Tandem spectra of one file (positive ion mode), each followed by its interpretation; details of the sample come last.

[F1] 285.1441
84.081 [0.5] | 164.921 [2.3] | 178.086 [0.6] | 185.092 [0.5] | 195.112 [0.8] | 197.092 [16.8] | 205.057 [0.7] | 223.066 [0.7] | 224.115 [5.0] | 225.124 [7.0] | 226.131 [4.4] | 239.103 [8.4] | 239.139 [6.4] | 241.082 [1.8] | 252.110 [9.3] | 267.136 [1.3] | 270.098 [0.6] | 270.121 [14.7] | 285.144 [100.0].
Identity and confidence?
[M+H]+ of C13H20N2O5. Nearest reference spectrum Palythene, CC=CNC1=C(OC)C(=NCC(=O)O)CC(O)(CO)C1; the fit is partial, so an isomer is as likely. The spectrum does not separate it from CCC=NC1=C(OC)C(=NCC(=O)O)CC(O)(CO)C1. Belongs to Organic acids and derivatives > Carboxylic acids and derivatives. Retention 0.9 min.
Peaks: 178.086: C10H12NO2+ | 195.112: C10H15N2O2+ (loss of C3H6O3) | 197.092: C9H13N2O3+ (loss of C4H8O2) | 224.115: C11H16N2O3+• | 226.131: C11H18N2O3+• | 239.103: C11H15N2O4+ (loss of C2H6O) | 241.082: C10H13N2O5+ (loss of C3H8) | 270.121: C12H18N2O5+• | 285.144: C13H21N2O5+ precursor

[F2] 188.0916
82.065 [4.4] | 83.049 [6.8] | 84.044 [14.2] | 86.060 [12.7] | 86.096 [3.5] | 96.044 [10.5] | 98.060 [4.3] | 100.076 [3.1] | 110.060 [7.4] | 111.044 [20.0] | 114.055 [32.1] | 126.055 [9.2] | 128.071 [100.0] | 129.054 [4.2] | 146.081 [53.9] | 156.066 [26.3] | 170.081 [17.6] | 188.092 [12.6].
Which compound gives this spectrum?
C8H13NO4, [M+H]+: Alaremycin 2 or an isomer (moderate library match). CC(=O)NC(C)C(=O)CCC(=O)O. Class: Organic acids and derivatives / Keto acids and derivatives. Retention 1.5 min.
Peaks: 82.065: C5H8N+ | 83.049: C5H7O+ | 86.060: C4H8NO+ | 100.076: C5H10NO+ (loss of C3H4O3) | 110.060: C6H8NO+ (loss of C2H6O3) | 111.044: C6H7O2+ (loss of C2H7NO2) | 128.071: C6H10NO2+ (loss of C2H4O2) | 129.054: C6H9O3+ (loss of C2H5NO) | 146.081: C6H12NO3+ (loss of C2H2O) | 170.081: C8H12NO3+ (loss of H2O) | 188.092: C8H14NO4+ precursor

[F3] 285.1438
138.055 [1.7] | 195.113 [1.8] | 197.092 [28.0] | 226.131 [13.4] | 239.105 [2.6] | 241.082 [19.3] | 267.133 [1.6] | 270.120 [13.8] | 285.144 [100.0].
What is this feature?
[M+H]+ of Palythene (C13H20N2O5); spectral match. CC=CNC1=C(OC)C(=NCC(=O)O)CC(O)(CO)C1 The isomer CCC=NC1=C(OC)C(=NCC(=O)O)CC(O)(CO)C1 fits about as well. Belongs to Carboxylic acids and derivatives. Retention 1.6 min.
Peaks: 138.055: C7H8NO2+ | 195.113: C10H15N2O2+ (loss of C3H6O3) | 197.092: C9H13N2O3+ (loss of C4H8O2) | 226.131: C11H18N2O3+• | 241.082: C10H13N2O5+ (loss of C3H8) | 267.133: C13H19N2O4+ (loss of H2O) | 270.120: C12H18N2O5+• | 285.144: C13H21N2O5+ precursor

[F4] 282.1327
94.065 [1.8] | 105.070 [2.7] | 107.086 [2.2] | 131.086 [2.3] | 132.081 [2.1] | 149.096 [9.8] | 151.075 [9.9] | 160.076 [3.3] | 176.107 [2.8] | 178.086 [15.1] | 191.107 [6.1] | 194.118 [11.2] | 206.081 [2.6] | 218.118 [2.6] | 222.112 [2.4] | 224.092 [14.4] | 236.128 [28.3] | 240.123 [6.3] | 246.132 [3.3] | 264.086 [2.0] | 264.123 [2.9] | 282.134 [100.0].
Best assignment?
Unknown. Retention 2.2 min.

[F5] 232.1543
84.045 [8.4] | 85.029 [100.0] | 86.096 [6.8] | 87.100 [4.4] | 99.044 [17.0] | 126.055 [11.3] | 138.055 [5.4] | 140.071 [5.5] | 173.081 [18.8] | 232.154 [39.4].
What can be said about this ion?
[M+H]+ of CAR 4:0, C11H21NO4 (rule-based lipid annotation). Retention 2.2 min.
Peaks: 84.045: C4H6NO+ | 85.029: C4H5O2+ | 86.096: C5H12N+ | 99.044: C5H7O2+ | 126.055: C6H8NO2+ | 173.081: C8H13O4+ (loss of C3H9N) | 232.154: C11H22NO4+ precursor

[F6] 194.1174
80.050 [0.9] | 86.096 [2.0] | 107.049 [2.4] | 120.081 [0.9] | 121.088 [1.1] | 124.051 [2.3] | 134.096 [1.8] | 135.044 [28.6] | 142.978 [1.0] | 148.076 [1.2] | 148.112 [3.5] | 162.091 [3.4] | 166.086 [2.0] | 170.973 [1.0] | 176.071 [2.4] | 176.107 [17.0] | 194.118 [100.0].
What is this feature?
No annotation. Retention 2.3 min.

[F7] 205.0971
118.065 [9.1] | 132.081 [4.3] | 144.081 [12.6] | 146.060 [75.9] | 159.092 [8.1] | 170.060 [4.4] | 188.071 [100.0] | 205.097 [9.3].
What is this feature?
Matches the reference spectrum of Tryptophan. Formula C11H12N2O2, ion [M+H]+, structure NC(Cc1c[nH]c2ccccc12)C(=O)O. Alternative with the same formula: O=C(O)CNCc1c[nH]c2ccccc12. (Organoheterocyclic compounds / Indoles and derivatives). Retention 2.6 min.
Peaks: 118.065: C8H8N+ (loss of C3H5NO2) | 132.081: C9H10N+ (loss of C2H3NO2) | 144.081: C10H10N+ (loss of CH3NO2) | 146.060: C9H8NO+ (loss of C2H5NO) | 159.092: C10H11N2+ (loss of CH2O2) | 170.060: C11H8NO+ (loss of H2O + NH3) | 188.071: C11H10NO2+ (loss of NH3) | 205.097: C11H13N2O2+ precursor

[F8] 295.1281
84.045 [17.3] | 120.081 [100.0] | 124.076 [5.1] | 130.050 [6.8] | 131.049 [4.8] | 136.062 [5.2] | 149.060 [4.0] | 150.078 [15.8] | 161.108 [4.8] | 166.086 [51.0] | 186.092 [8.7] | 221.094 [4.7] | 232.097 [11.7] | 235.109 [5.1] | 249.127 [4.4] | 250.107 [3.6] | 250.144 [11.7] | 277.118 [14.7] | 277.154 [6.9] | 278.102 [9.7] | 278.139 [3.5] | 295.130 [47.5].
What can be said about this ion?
Tentative: Glutamylphenylalanine (C14H18N2O5, [M+H]+), NC(CCC(=O)NC(Cc1ccccc1)C(=O)O)C(=O)O, or a close isomer. Class: Carboxylic acids and derivatives. Retention 3.1 min.
Peaks: 84.045: C4H6NO+ | 120.081: C8H10N+ | 130.050: C5H8NO3+ | 131.049: C9H7O+ | 149.060: C9H9O2+ | 166.086: C9H12NO2+ | 186.092: C12H12NO+ | 232.097: C13H14NO3+ (loss of CH5NO2) | 278.102: C14H16NO5+ (loss of NH3) | 295.130: C14H19N2O5+ precursor

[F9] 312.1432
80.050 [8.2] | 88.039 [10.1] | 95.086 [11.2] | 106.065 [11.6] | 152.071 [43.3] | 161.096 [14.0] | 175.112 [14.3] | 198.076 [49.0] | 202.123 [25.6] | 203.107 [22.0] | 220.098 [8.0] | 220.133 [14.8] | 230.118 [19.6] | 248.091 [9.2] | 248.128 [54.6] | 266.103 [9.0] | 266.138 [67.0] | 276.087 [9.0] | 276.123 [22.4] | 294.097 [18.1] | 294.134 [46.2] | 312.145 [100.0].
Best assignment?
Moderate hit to 3-Pyrrolidineacetic acid, 2-carboxy-4-[(1Z,3E,5R)-5-carboxy-1-methyl-1,3-hexadien-1-yl]-, (2S,3S,4S)-, CC(=CC=CC(C)C(=O)O)C1CNC(C(=O)O)C1CC(=O)O; C15H21NO6 as [M+H]+. The formula is firmer than the structure. Class: Organic acids and derivatives > Carboxylic acids and derivatives. Retention 3.3 min.
Peaks: 80.050: C5H6N+ | 88.039: C3H6NO2+ | 95.086: C7H11+ | 152.071: C8H10NO2+ | 161.096: C11H13O+ | 175.112: C12H15O+ | 198.076: C9H12NO4+ | 202.123: C13H16NO+ | 203.107: C13H15O2+ | 220.133: C13H18NO2+ (loss of C2H4O4) | 230.118: C14H16NO2+ (loss of CH6O4) | 248.128: C14H18NO3+ (loss of CH2O2 + H2O) | 266.138: C14H20NO4+ (loss of CH2O2) | 276.123: C15H18NO4+ (loss of 2 H2O) | 294.134: C15H20NO5+ (loss of H2O) | 312.145: C15H22NO6+ precursor

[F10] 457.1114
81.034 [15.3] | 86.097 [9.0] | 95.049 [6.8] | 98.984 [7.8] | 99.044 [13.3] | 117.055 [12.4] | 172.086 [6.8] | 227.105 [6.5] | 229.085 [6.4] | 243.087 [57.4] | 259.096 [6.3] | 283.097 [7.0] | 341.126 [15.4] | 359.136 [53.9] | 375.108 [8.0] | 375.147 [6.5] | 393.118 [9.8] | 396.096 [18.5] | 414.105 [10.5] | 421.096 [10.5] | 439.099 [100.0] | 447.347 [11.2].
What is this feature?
C17H21N4O9P, [M+H]+: flavin mononucleotide or an isomer (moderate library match). Cc1cc2nc3c(=O)[nH]c(=O)nc-3n(CC(O)C(O)C(O)COP(=O)(O)O)c2cc1C. Belongs to Nucleosides, nucleotides, and analogues > Flavin nucleotides. Retention 3.3 min.
Peaks: 81.034: C5H5O+ | 98.984: H4O4P+ | 99.044: C5H7O2+ | 117.055: C5H9O3+ | 172.086: C10H10N3+ | 341.126: C15H22N2O5P+ | 359.136: C17H19N4O5+ (loss of H3PO4) | 396.096: C16H19N3O7P+ (loss of CH3NO2) | 414.105: C16H21N3O8P+ (loss of HNCO) | 439.099: C17H20N4O8P+ (loss of H2O)

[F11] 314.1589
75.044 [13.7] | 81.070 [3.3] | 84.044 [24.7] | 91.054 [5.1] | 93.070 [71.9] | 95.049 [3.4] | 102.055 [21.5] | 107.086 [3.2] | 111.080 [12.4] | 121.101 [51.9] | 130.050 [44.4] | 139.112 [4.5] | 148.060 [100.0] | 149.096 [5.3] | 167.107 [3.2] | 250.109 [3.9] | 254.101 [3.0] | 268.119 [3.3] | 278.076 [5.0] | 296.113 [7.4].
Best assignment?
[M+H]+ of C15H23NO6; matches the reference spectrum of CC(=CCNC(CCC(=O)O)C(=O)O)CCC=C(C)C(=O)O. Retention 3.7 min.
Peaks: 75.044: C3H7O2+ | 81.070: C6H9+ | 84.044: C4H6NO+ | 91.054: C7H7+ | 93.070: C7H9+ | 95.049: C6H7O+ | 102.055: C4H8NO2+ | 107.086: C8H11+ | 111.080: C7H11O+ | 121.101: C9H13+ | 130.050: C5H8NO3+ | 139.112: C9H15O+ | 148.060: C5H10NO4+ (piece *NC(CCC(=O)O)C(=O)O) | 149.096: C10H13O+ | 167.107: C10H15O2+ (piece *CC=C(C)CCC=C(C)C(=O)O)

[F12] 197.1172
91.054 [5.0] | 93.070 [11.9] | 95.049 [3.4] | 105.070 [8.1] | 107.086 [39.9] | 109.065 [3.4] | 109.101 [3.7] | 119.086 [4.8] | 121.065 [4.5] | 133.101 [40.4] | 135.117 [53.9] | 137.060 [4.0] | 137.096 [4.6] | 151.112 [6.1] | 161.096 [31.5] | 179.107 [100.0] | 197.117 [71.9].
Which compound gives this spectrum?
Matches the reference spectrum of Loliolide. Formula C11H16O3, ion [M+H]+, structure CC1(C)CC(O)CC2(C)OC(=O)C=C12. Compound class: Organoheterocyclic compounds / Benzofurans. Retention 4.5 min.
Peaks: 91.054: C7H7+ | 93.070: C7H9+ | 95.049: C6H7O+ | 105.070: C8H9+ (loss of C3H8O3) | 107.086: C8H11+ (loss of C3H6O3) | 109.065: C7H9O+ (loss of C4H8O2) | 109.101: C8H13+ (loss of C3H4O3) | 119.086: C9H11+ (loss of C2H6O3) | 121.065: C8H9O+ (loss of C3H8O2) | 135.117: C10H15+ (loss of CH2O3) | 137.060: C8H9O2+ (loss of C3H8O) | 137.096: C9H13O+ (loss of C2H4O2) | 151.112: C10H15O+ (loss of CH2O2) | 161.096: C11H13O+ (loss of 2 H2O) | 179.107: C11H15O2+ (loss of H2O) | 197.117: C11H17O3+ precursor

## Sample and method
Source given for the study: environmental samples
Acquired on: Q Exactive
Method: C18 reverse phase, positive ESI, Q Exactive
Latitude and longitude as deposited: 34.85 N, 121.60 W
Extract: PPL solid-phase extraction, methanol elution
Material: seawater dissolved organic matter
Study: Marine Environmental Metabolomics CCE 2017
